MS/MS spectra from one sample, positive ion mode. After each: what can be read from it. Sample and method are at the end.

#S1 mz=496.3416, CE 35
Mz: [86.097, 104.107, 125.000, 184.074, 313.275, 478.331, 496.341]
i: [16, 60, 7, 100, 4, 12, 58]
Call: lysophosphatidylcholine; LPC 16:0; C24H50NO7P; [M+H]+. RT = 2.5 min.
Annotated peaks: 86.097 C5H12N+; 104.107 C5H14NO+; 125.000 C2H6O4P+; 184.074 C5H15NO4P+; 313.275 C19H37O3+; 478.331 C24H49NO6P+ (loss of H2O); 496.341 C24H51NO7P+ (precursor)

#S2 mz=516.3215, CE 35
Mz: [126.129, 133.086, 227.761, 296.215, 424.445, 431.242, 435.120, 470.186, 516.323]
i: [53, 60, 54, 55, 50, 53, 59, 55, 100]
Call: Unassigned. RT = 2.6 min

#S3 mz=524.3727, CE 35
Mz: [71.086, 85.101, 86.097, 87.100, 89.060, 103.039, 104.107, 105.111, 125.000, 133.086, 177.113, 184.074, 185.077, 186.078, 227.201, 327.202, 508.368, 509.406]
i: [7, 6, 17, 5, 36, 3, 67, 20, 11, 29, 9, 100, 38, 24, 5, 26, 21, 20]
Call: Lipid: LPC 18:0 (C26H54NO7P, [M+H]+). Branching and the place of the chain on the backbone are not determined. RT = 2.8 min.
Annotated peaks: 71.086 C5H11+; 85.101 C6H13+; 86.097 C5H12N+; 104.107 C5H14NO+; 125.000 C2H6O4P+; 184.074 C5H15NO4P+; 227.201 C14H27O2+

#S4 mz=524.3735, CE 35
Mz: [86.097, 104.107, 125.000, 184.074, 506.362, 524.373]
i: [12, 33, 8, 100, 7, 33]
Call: LPC 18:0, C26H54NO7P, [M+H]+; lysophosphatidylcholine by its class-specific fragments. RT = 2.7 min.
Annotated peaks: 86.097 C5H12N+; 104.107 C5H14NO+; 125.000 C2H6O4P+; 184.074 C5H15NO4P+; 506.362 C26H53NO6P+ (loss of H2O); 524.373 C26H55NO7P+ (precursor)

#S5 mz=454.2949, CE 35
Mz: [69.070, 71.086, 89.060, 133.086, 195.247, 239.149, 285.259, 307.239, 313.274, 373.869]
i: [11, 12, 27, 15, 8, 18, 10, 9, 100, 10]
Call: Level 3: LPE 16:0 | C21H44NO7P | [M+H]+. RT = 2.5 min.
Annotated peaks: 69.070 C5H9+; 71.086 C5H11+; 89.060 C4H9O2+; 307.239 C16H36O3P+; 313.274 C19H37O3+

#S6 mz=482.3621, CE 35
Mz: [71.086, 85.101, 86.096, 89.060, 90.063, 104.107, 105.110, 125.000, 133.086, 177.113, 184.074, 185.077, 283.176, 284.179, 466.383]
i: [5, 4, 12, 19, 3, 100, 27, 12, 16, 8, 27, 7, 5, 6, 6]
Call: C24H52NO6P, [M+H]+: LPC O-16:0 or an isomer (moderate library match). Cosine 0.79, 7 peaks. RT = 2.6 min.
Annotated peaks: 71.086 C5H11+; 85.101 C6H13+; 86.096 C5H12N+; 104.107 C5H14NO+; 125.000 C2H6O4P+; 184.074 C5H15NO4P+

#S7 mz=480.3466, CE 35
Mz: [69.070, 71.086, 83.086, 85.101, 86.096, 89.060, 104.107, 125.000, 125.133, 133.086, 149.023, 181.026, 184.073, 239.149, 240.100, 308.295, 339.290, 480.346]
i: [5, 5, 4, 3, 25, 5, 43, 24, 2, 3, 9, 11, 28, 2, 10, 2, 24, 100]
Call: Ion C24H51NO6P+, likely [M+H]+ of C24H50NO6P; structure open. Estimated probability 0.93. RT = 2.5 min.
Annotated peaks: 69.070 C5H9+; 71.086 C5H11+; 83.086 C6H11+; 85.101 C6H13+; 86.096 C5H12N+; 104.107 C5H14NO+; 125.000 C2H6O4P+; 125.133 C9H17+; 149.023 C8H5O3+; 181.026 C5H10O5P+; 184.073 C5H15NO4P+; 240.100 C8H19NO5P+; 308.295 C20H38NO+; 339.290 C21H39O3+; 480.346 C24H51NO6P+ (precursor)

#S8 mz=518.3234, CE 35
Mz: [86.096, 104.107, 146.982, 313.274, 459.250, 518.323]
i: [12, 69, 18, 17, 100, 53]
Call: [M+Na]+ of LPC 16:0, C24H50NO7P; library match, given at the level the spectrum supports. RT = 2.5 min.
Annotated peaks: 86.096 C5H12N+; 104.107 C5H14NO+; 146.982 C2H5NaO4P+; 313.274 C19H37O3+; 459.250 C21H41NaO7P+ (loss of C3H9N); 518.323 C24H50NNaO7P+ (precursor)

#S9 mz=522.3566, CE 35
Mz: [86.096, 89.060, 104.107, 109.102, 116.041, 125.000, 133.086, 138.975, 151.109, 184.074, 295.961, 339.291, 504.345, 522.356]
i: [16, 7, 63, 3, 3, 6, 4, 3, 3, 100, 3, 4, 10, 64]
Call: lysophosphatidylcholine; LPC 18:1; C26H52NO7P; [M+H]+. RT = 2.6 min.
Annotated peaks: 86.096 C5H12N+; 104.107 C5H14NO+; 125.000 C2H6O4P+; 184.074 C5H15NO4P+; 339.291 C21H39O3+; 504.345 C26H51NO6P+ (loss of H2O); 522.356 C26H53NO7P+ (precursor)

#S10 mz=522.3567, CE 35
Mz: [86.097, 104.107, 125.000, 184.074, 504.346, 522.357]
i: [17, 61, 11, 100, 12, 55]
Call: Fragments are those of a lysophosphatidylcholine. Mass fits LPC 18:1, C26H52NO7P, as [M+H]+. RT = 2.5 min.
Annotated peaks: 86.097 C5H12N+; 104.107 C5H14NO+; 125.000 C2H6O4P+; 184.074 C5H15NO4P+; 504.346 C26H51NO6P+ (loss of H2O); 522.357 C26H53NO7P+ (precursor)

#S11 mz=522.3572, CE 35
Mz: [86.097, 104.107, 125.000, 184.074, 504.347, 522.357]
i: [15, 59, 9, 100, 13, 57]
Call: Level 3: LPC 18:1 | C26H52NO7P | [M+H]+. RT = 2.6 min.
Annotated peaks: 86.097 C5H12N+; 104.107 C5H14NO+; 125.000 C2H6O4P+; 184.074 C5H15NO4P+; 504.347 C26H51NO6P+ (loss of H2O); 522.357 C26H53NO7P+ (precursor)

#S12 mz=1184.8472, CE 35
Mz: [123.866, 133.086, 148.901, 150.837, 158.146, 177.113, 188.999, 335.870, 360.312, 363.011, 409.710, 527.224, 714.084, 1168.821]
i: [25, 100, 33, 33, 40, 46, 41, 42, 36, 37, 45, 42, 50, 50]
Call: No annotation. RT = 2.7 min

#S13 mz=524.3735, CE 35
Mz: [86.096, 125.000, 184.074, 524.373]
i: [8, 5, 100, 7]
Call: Ion formula C26H55NO7P+; adduct and structure open. Estimated probability 1.00. RT = 2.7 min.
Annotated peaks: 86.096 C5H12N+; 125.000 C2H6O4P+; 184.074 C5H15NO4P+; 524.373 C26H55NO7P+ (precursor)

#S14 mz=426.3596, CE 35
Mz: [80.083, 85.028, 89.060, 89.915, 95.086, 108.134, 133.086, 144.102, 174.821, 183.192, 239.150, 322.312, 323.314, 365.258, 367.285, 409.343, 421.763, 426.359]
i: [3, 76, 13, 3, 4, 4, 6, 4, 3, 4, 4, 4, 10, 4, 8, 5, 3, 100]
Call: CAR 18:1, C25H47NO4, [M+H]+; acylcarnitine by its class-specific fragments. Double-bond position and branching are not determined. RT = 2.5 min.
Annotated peaks: 85.028 C4H5O2+; 95.086 C7H11+; 144.102 C7H14NO2+; 367.285 C22H39O4+ (loss of C3H9N); 426.359 C25H48NO4+ (precursor)

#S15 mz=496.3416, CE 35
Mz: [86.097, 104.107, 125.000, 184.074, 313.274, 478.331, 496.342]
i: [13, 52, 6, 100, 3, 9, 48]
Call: Lipid: LPC 16:0 (C24H50NO7P, [M+H]+). RT = 2.4 min.
Annotated peaks: 86.097 C5H12N+; 104.107 C5H14NO+; 125.000 C2H6O4P+; 184.074 C5H15NO4P+; 478.331 C24H49NO6P+ (loss of H2O); 496.342 C24H51NO7P+ (precursor)

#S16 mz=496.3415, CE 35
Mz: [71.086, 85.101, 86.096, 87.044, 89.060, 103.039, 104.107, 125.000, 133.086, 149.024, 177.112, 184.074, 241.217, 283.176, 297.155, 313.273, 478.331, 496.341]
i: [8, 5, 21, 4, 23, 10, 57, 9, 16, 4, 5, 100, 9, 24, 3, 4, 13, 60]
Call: LPC 16:0, C24H50NO7P, [M+H]+; lysophosphatidylcholine by its class-specific fragments. RT = 2.6 min.
Annotated peaks: 71.086 C5H11+; 85.101 C6H13+; 86.096 C5H12N+; 103.039 C4H7O3+; 104.107 C5H14NO+; 125.000 C2H6O4P+; 184.074 C5H15NO4P+; 241.217 C15H29O2+; 478.331 C24H49NO6P+ (loss of H2O); 496.341 C24H51NO7P+ (precursor)

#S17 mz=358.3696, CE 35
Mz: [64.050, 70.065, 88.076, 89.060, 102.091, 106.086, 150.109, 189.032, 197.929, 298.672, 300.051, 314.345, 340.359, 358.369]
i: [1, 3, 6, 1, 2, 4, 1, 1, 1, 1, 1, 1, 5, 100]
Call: Ion formula C22H48NO2+; adduct and structure open. Estimated probability 1.00. RT = 2.8 min.
Annotated peaks: 340.359 C22H46NO+ (loss of H2O); 358.369 C22H48NO2+ (precursor)

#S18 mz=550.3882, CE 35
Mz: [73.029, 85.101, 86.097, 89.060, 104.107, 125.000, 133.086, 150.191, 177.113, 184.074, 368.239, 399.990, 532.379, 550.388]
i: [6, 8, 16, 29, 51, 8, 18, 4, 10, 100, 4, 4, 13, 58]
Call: Lipid LPC 20:1 (C28H56NO7P, [M+H]+); chains and positions are not fixed. Estimated probability 0.93. RT = 2.8 min.
Annotated peaks: 73.029 C3H5O2+; 85.101 C6H13+; 86.097 C5H12N+; 104.107 C5H14NO+; 125.000 C2H6O4P+; 184.074 C5H15NO4P+; 532.379 C28H55NO6P+ (loss of H2O); 550.388 C28H57NO7P+ (precursor)

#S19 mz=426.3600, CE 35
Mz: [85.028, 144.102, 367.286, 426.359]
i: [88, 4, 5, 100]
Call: Ion formula C25H48NO4+; adduct and structure open. Estimated probability 1.00. RT = 2.5 min.
Annotated peaks: 85.028 C4H5O2+; 144.102 C7H14NO2+; 426.359 C25H48NO4+ (precursor)

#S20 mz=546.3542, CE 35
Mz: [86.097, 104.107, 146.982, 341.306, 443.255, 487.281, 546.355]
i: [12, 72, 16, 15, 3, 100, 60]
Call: Lipid LPC 18:0 (C26H54NO7P, [M+Na]+), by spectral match. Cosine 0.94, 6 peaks. RT = 2.8 min.
Annotated peaks: 86.097 C5H12N+; 104.107 C5H14NO+; 146.982 C2H5NaO4P+; 341.306 C21H41O3+; 443.255 C21H41NaO6P+; 487.281 C23H45NaO7P+ (loss of C3H9N); 546.355 C26H54NNaO7P+ (precursor)

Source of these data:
Species: Homo sapiens
Acquired on: Obitrap ID-X Tribrid
Study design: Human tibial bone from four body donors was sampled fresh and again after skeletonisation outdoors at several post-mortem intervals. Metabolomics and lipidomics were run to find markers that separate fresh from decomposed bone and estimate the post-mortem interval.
Decomposition stage: Fresh
Method: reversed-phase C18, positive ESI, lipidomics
Clinical group: deceased body donor
Time: 2-10 days (fresh, pre-placement)
Material: tibial bone
Title: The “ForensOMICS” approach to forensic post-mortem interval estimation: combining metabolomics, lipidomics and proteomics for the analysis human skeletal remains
